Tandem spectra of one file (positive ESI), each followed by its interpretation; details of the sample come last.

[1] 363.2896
strong (>30%): 123.0808 [C8H11O+] 179.1433 [C12H19O+] 363.2896 [precursor]
medium (5-30%): 55.0552 [C4H7+] 57.0708 [C4H9+] 67.0552 [C5H7+] 69.0707 [C5H9+] 81.0706 [C6H9+] 95.0862 [C7H11+] 107.0861 [C8H11+] 109.0653 [C7H9O+] 307.2275 [C19H31O3+ loss of C4H8] 331.2631 [C22H35O2+ loss of CH4O]
weak (<5%): 71.0864 [C5H11+] 79.0549 [C6H7+] 83.0863 [C6H11+] 85.0652 89.0605 91.0547 [C7H7+] 93.0705 [C7H9+] 97.0655 97.1017 99.0809 105.0704 [C8H9+] 109.1014 [C8H13+] 111.0809 119.0860 [C9H11+] 121.1014 [C9H13+] 123.1171 133.1016 [C10H13+] 135.0809 [C9H11O+] 135.1173 137.0963 [C9H13O+] 145.1013 147.1170 193.1591 [C13H21O+]
Annotation: Ion formula C23H39O3+; adduct and structure open. Likely class: Fatty Acyls. Estimated probability 1.00. CE 27.5.

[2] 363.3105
strong (>30%): 57.0708 [C4H9+] 59.0501 [C3H7O+] 71.0864 [C5H11+] 85.1019 [C6H13+]
medium (5-30%): 89.0604 99.1174 [C7H15+] 117.0913 [C6H13O2+]
weak (<5%): 57.0343 67.0551 69.0706 81.0707 83.0862 93.0705 95.0862 97.1014 107.0706 133.0862 141.1637 147.1016 199.2057
Annotation: C20H43O5+; most likely C20H42O5 as [M+H]+. No structure assigned. Likely class: Organooxygen compounds. Estimated probability 0.99. CE 27.5.
Candidates for C20H42O5 [M+H]+, with the chance of each: CCCCCCCCCCOCC(C)OCC(C)OCCOCCO (in silico) 15%; none of these 85%

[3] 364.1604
strong (>30%): 79.0549 [C6H7+] 91.0549 [C7H7+] 105.0704 [C8H9+] 107.0860 [C8H11+] 119.0859 [C9H11+] 133.1014 [C10H13+] 161.0964 [C11H13O+] 179.1069 [C11H15O2+] 207.1016 [C12H15O3+] 225.1124 [C12H17O4+] 320.1857
medium (5-30%): 55.0552 [C4H7+] 60.0453 67.0550 [C5H7+] 70.0658 72.0817 81.0706 [C6H9+] 93.0707 [C7H9+] 95.0494 [C6H7O+] 99.0445 [C5H7O2+] 107.0499 [C7H7O+] 109.0651 [C7H9O+] 121.1014 [C9H13+] 135.0806 [C9H11O+] 137.0962 [C9H13O+] 147.0803 [C10H11O+] 151.0754 [C9H11O2+] 151.1122 [C10H15O+] 163.0757 [C10H11O2+] 163.1122 [C11H15O+] 164.0709 [C9H10NO2+] 171.1495 177.0785 [C10H11NO2+•] 189.0910 [C12H13O2+] 302.1757 305.1128
Annotation: Ion formula C15H26NO9+; adduct and structure open. Estimated probability 0.92. CE 27.5.

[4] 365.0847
strong (>30%): 203.0317 [C9H8NaO4+]
medium (5-30%): 185.0423 [C6H10NaO5+] 365.0847 [precursor]
weak (<5%): 171.0055 245.0923 305.1131
Annotation: C15H18NaO9+; most likely C15H18O9 as [M+Na]+. No structure assigned. Likely class: Organooxygen compounds. Estimated probability 0.99. CE 27.5.

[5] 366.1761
strong (>30%): 69.0344 [C4H5O+] 85.0291 [C4H5O2+] 87.0083 [C3H3O3+] 97.0290 [C5H5O2+] 105.0187 [C3H5O4+] 127.0393 [C6H7O3+] 145.0496 [C6H9O4+]
medium (5-30%): 53.0395 [C4H5+] 55.0188 [C3H3O+] 57.0344 [C3H5O+] 61.0294 [C2H5O2+] 73.0293 [C3H5O2+] 81.0342 [C5H5O+] 99.0446 [C5H7O2+] 109.0288 [C6H5O2+] 136.0618 159.0291 [C6H7O5+] 231.0502
weak (<5%): 55.0551 68.9981 71.0500 [C4H7O+] 83.0501 93.0705 95.0862 108.0449 109.0649 110.0717 117.0186 129.0185 [C5H5O4+] 153.0188 [C7H5O4+] 189.0398 209.1176 213.0402 249.0610 [C9H13O8+] 295.1177 [C15H19O6+ loss of H9NO3]
Annotation: C15H28NO9+; most likely C15H24O9 as [M+NH4]+. No structure assigned. Estimated probability 0.99. CE 27.5.
Candidates for C15H24O9 [M+NH4]+, with the chance of each: CCC=CCCOC1OC(COC(=O)CC(=O)O)C(O)C(O)C1O 43%; none of these 57%

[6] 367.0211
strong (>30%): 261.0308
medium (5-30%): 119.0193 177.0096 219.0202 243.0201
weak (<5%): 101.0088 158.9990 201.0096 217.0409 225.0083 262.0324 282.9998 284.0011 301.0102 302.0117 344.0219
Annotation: Unknown. CE 27.5.

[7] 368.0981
strong (>30%): 178.0501 [C9H8NO3+] 206.0451 [C10H8NO4+]
medium (5-30%): 85.0291 [C4H5O2+] 132.0446 [C8H6NO+]
weak (<5%): 69.0345 88.1128 97.0290 188.0703 189.0741
Annotation: C16H18NO9+; most likely C16H17NO9 as [M+H]+. No structure assigned. Estimated probability 0.99. CE 27.5.
Candidates for C16H17NO9 [M+H]+, with the chance of each: Xanthurenate-8-O-glucoside, O=C(O)c1cc(O)c2cccc(OC3OC(CO)C(O)C(O)C3O)c2n1 19%; O=C(O)c1cc(OC2OC(CO)C(O)C(O)C2O)c2cccc(O)c2n1 3%; none of these 78%

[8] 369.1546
strong (>30%): 81.0706 [C6H9+] 105.0704 [C8H9+] 145.1013 [C11H13+] 205.1227 [C13H17O2+]
medium (5-30%): 55.0186 [C3H3O+] 55.0552 [C4H7+] 67.0551 [C5H7+] 69.0344 [C4H5O+] 69.0707 [C5H9+] 79.0551 [C6H7+] 91.0551 [C7H7+] 93.0702 [C7H9+] 95.0498 [C6H7O+] 95.0858 [C7H11+] 99.0443 [C5H7O2+] 107.0859 [C8H11+] 109.1012 [C8H13+] 117.0703 [C9H9+] 119.0859 [C9H11+] 121.1015 [C9H13+] 129.0702 [C10H9+] 131.0859 [C10H11+] 133.1012 [C10H13+] 135.0797 [C9H11O+] 139.0388 [C7H7O3+] 143.0858 [C11H11+] 144.0938 147.0808 [C10H11O+] 147.1172 [C11H15+] 159.1169 [C12H15+] 161.0961 [C11H13O+] 173.0962 [C12H13O+] 187.1119 [C13H15O+] 215.1075 [C14H15O2+] 233.1166 [C14H17O3+] 277.2155
Annotation: Ion formula probably C18H25O8+. Estimated probability 0.84. CE 27.5.

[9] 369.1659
strong (>30%): 208.0970 [C11H14NO3+] 319.1291 [C16H19N2O5+ loss of CH6O2]
medium (5-30%): 112.0398 [C5H6NO2+] 162.0915 [C10H12NO+] 164.0707 [C9H10NO2+] 180.1022 [C10H14NO2+] 190.0865 [C11H12NO2+] 295.1297 [C14H19N2O5+ loss of C3H6O2] 301.1186 [C16H17N2O4+ loss of CH8O3]
weak (<5%): 70.0096 84.0450 91.0547 [C7H7+] 93.0704 95.0134 [C5H3O2+] 111.0810 [C7H11O+] 134.0970 [C9H12N+] 136.0761 [C8H10NO+] 152.1069 162.0552 166.0498 182.0812 207.1132 275.1388 337.1398 351.1533 369.1645 [precursor]
Annotation: C17H25N2O7+; most likely C17H24N2O7 as [M+H]+. No structure assigned. Estimated probability 0.84. CE 27.5.

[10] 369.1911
strong (>30%): 111.0809 [C7H11O+] 151.1120 [C10H15O+] 174.1039 [C12H14O+•] 189.1275 [C13H17O+] 207.1379 [C13H19O2+]
medium (5-30%): 55.0187 [C3H3O+] 55.0550 [C4H7+] 69.0344 [C4H5O+] 69.0707 [C5H9+] 81.0707 [C6H9+] 83.0498 [C5H7O+] 84.0813 85.0291 [C4H5O2+] 91.0548 [C7H7+] 93.0705 [C7H9+] 95.0860 [C7H11+] 105.0703 [C8H9+] 107.0860 [C8H11+] 109.0287 [C6H5O2+] 109.0653 [C7H9O+] 119.0495 [C8H7O+] 119.0861 [C9H11+] 121.1016 [C9H13+] 133.1012 [C10H13+] 135.0807 [C9H11O+] 137.0963 [C9H13O+] 147.0442 [C9H7O2+] 147.1166 [C11H15+] 149.0962 [C10H13O+] 159.0805 [C11H11O+] 161.1329 [C12H17+] 163.1114 [C11H15O+] 171.1171 [C13H15+] 175.0391 [C10H7O3+] 191.1430 [C13H19O+] 207.0651 [C11H11O4+]
Annotation: Ion formula C19H29O7+; adduct and structure open. Estimated probability 0.99. CE 27.5.

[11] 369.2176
strong (>30%): 149.0597 [C9H9O2+]
medium (5-30%): 51.9377 55.0552 57.0709 67.0550 79.0550 [C6H7+] 81.0707 91.0548 [C7H7+] 93.0706 [C7H9+] 95.0859 105.0703 [C8H9+] 107.0859 109.0650 [C7H9O+] 109.1014 119.0608 [C7H7N2+] 119.0852 123.0812 [C8H11O+] 133.0649 [C9H9O+] 139.0392 163.0396 295.2256
Annotation: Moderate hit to Methoxyfenozide, COc1cccc(C(=O)NN(C(=O)c2cc(C)cc(C)c2)C(C)(C)C)c1C; C22H28N2O3 as [M+H]+. The formula is firmer than the structure. Class: Benzene and substituted derivatives. CE 27.5.

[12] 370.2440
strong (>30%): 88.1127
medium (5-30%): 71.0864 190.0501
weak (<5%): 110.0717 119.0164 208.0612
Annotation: Unassigned. CE 27.5.

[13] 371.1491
strong (>30%): 137.0599 [C8H9O2+] 167.0707 [C9H11O3+] 217.0860 [C13H13O3+] 285.0757 [C16H13O5+ loss of C5H10O] 300.0995 [C17H16O5+•] 321.1119 [C20H17O4+ loss of CH6O2] 339.1229 [C20H19O5+ loss of CH4O] 353.1387 [C21H21O5+ loss of H2O] 371.1497 [precursor]
medium (5-30%): 79.0549 [C6H7+] 107.0496 [C7H7O+] 129.0702 [C10H9+] 131.0858 [C10H11+] 156.0569 [C11H8O+•] 159.0808 [C11H11O+] 175.0755 [C11H11O2+] 187.0755 [C12H11O2+] 218.0728 [C16H10O+•] 233.0963 [C17H13O+] 234.0676 [C16H10O2+•] 235.0754 [C16H11O2+] 239.0705 [C15H11O3+] 241.0868 [C15H13O3+] 247.0969 [C14H15O4+] 249.0911 [C17H13O2+] 252.0785 [C16H12O3+•] 261.0911 [C18H13O2+] 263.0703 265.0858 [C17H13O3+] 266.0938 [C17H14O3+•] 277.0858 [C18H13O3+ loss of C3H10O3] 278.0938 [C18H14O3+•] 293.1172 [C19H17O3+ loss of C2H6O3] 301.1069 [C17H17O5+ loss of C4H6O] 309.1124 [C19H17O4+ loss of C2H6O2] 326.1150 [C19H18O5+•]
Annotation: Ion formula C21H23O6+; adduct and structure open. Estimated probability 0.99. CE 27.5.

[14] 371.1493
strong (>30%): 137.0599 [C8H9O2+] 167.0706 [C9H11O3+] 217.0861 [C13H13O3+] 285.0759 [C16H13O5+ loss of C5H10O] 300.0993 [C17H16O5+•] 321.1124 [C20H17O4+ loss of CH6O2] 353.1389 [C21H21O5+ loss of H2O]
medium (5-30%): 79.0551 [C6H7+] 81.0705 [C6H9+] 91.0544 [C7H7+] 107.0496 [C7H7O+] 129.0704 [C10H9+] 131.0858 [C10H11+] 156.0571 [C11H8O+•] 159.0807 [C11H11O+] 175.0756 [C11H11O2+] 187.0759 [C12H11O2+] 218.0732 [C16H10O+•] 233.0966 [C17H13O+] 234.0676 [C16H10O2+•] 235.0751 [C16H11O2+] 239.0700 [C15H11O3+] 241.0856 [C15H13O3+] 247.0965 [C14H15O4+] 249.0910 [C17H13O2+] 261.0909 [C18H13O2+] 263.0697 277.0868 [C18H13O3+ loss of C3H10O3] 278.0939 [C18H14O3+•] 293.1172 [C19H17O3+ loss of C2H6O3] 301.1076 [C17H17O5+ loss of C4H6O] 309.1124 [C19H17O4+ loss of C2H6O2] 313.1077 [C18H17O5+ loss of C3H6O] 326.1147 [C19H18O5+•] 339.1234 [C20H19O5+ loss of CH4O] 371.1495 [precursor]
Annotation: Ion formula C21H23O6+; adduct and structure open. Estimated probability 0.99. CE 27.5.

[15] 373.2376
strong (>30%): 211.0966 [C11H15O4+]
medium (5-30%): 55.0551 [C4H7+] 67.0550 [C5H7+] 79.0550 [C6H7+] 81.0706 [C6H9+] 85.0655 [C5H9O+] 91.0547 [C7H7+] 93.0704 [C7H9+] 95.0862 [C7H11+] 105.0703 [C8H9+] 107.0860 [C8H11+] 109.0651 [C7H9O+] 109.1014 [C8H13+] 119.0859 [C9H11+] 121.1014 [C9H13+] 123.0443 [C7H7O2+] 125.0599 [C7H9O2+] 131.0857 [C10H11+] 133.1013 [C10H13+] 139.0391 [C7H7O3+] 143.0859 [C11H11+] 145.1013 [C11H13+] 147.1170 [C11H15+] 151.0390 [C8H7O3+] 153.0548 [C8H9O3+] 155.0340 [C7H7O4+] 155.0703 [C8H11O3+] 159.1171 [C12H15+] 165.0909 [C10H13O2+] 175.1481 [C13H19+] 185.1327 [C14H17+] 193.0861 [C11H13O3+] 201.1638 [C15H21+] 337.2160 [C23H29O2+ loss of 2 H2O] 355.2270 [C23H31O3+ loss of H2O] 373.2381 [precursor]
Annotation: Ion formula C23H33O4+; adduct and structure open. Estimated probability 0.99. CE 27.5.

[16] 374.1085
strong (>30%): 124.0396 [C6H6NO2+] 198.0762 [C9H12NO4+]
medium (5-30%): 73.0292 [C3H5O2+] 78.0346 [C5H4N+] 85.0291 [C4H5O2+] 95.0133 [C5H3O2+] 106.0292 [C6H4NO+] 141.0183 [C6H5O4+] 180.0656 [C9H10NO3+] 374.1077 [precursor]
weak (<5%): 57.0342 70.0659 71.0135 [C3H3O2+] 80.0502 89.0605 96.0449 101.0240 113.0238 [C5H5O3+] 131.0343 154.0497 [C7H8NO3+] 195.1231
Annotation: Ion formula C15H20NO10+; adduct and structure open. Likely class: Organooxygen compounds. Estimated probability 1.00. CE 27.5.

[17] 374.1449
strong (>30%): 106.0292 [C6H4NO+] 124.0396 [C6H6NO2+] 127.0392 [C6H7O3+] 268.0818 [C12H14NO6+]
medium (5-30%): 69.0343 [C4H5O+] 78.0346 [C5H4N+] 81.0342 [C5H5O+] 85.0292 [C4H5O2+] 86.0971 [C5H12N+] 96.0450 [C5H6NO+] 97.0291 [C5H5O2+] 109.0288 [C6H5O2+] 136.0394 [C7H6NO2+] 154.0499 [C7H8NO3+] 177.0552 [C10H9O3+] 212.1281 [C11H18NO3+] 232.0605 250.0712
weak (<5%): 53.0396 70.0660 99.0452 194.1184 195.0661 199.1811 213.1127 [C11H17O4+] 374.1434 [precursor]
Annotation: C16H24NO9+; most likely C16H23NO9 as [M+H]+. No structure assigned. Estimated probability 0.95. CE 27.5.

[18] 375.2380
strong (>30%): 69.0343 [C4H5O+] 69.0707 [C5H9+] 81.0706 [C6H9+] 85.0291 [C4H5O2+] 95.0860 [C7H11+] 97.0290 [C5H5O2+] 121.1015 [C9H13+] 177.1639 [C13H21+] 195.1745 [C13H23O+] 213.1852 [C13H25O2+]
medium (5-30%): 55.0187 [C3H3O+] 55.0552 [C4H7+] 57.0343 [C3H5O+] 61.0294 [C2H5O2+] 67.0550 [C5H7+] 71.0500 [C4H7O+] 81.0342 [C5H5O+] 83.0498 [C5H7O+] 83.0861 [C6H11+] 85.0655 [C5H9O+] 93.0704 [C7H9+] 97.1017 [C7H13+] 99.0810 [C6H11O+] 107.0861 [C8H11+] 109.0286 [C6H5O2+] 109.1016 [C8H13+] 111.1170 [C8H15+] 113.0966 [C7H13O+] 123.1171 [C9H15+] 125.0966 [C8H13O+] 127.0391 [C6H7O3+] 135.1170 [C10H15+] 137.1327 [C10H17+] 145.0498 [C6H9O4+] 151.1485 [C11H19+] 153.1278 [C10H17O+]
Annotation: Ion formula C19H35O7+; adduct and structure open. Estimated probability 1.00. CE 27.5.

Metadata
Organism listed for the study: Calliandra haematocephala
Mass spectrometer: Q Exactive
Data set: Reference metabolome of Calliandra haematocephala, several tissues, redundant spectra removed
